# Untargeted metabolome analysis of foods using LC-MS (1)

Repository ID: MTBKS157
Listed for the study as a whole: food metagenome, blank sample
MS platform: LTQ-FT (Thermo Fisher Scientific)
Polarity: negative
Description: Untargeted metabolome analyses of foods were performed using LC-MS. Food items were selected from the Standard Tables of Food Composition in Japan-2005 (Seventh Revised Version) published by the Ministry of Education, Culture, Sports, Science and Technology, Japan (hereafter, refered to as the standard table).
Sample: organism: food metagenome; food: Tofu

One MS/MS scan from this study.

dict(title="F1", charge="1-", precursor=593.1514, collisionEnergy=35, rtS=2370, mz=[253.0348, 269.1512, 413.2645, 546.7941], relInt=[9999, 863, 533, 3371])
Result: Composition C27H29O15-; not identified further. (p = 0.93)
